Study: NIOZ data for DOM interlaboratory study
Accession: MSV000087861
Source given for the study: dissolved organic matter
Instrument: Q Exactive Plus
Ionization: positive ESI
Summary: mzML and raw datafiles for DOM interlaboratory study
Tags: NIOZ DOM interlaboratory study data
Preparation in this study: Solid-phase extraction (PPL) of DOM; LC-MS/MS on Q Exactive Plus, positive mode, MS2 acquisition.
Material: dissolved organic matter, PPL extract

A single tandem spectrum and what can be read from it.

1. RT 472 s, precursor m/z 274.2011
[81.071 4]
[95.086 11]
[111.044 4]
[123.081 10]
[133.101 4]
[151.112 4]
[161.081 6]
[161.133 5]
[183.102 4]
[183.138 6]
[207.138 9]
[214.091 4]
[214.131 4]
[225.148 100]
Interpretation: Likely formula C14H24O4 ([M+NH4]+, ion C14H28NO4+). Estimated probability 0.95.
Peaks:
  225.148: C13H21O3+
  207.138: C13H19O2+
  183.138: C11H19O2+
  161.133: C12H17+
  161.081: C7H13O4+
  133.101: C10H13+
  123.081: C8H11O+
  95.086: C7H11+
  81.071: C6H9+
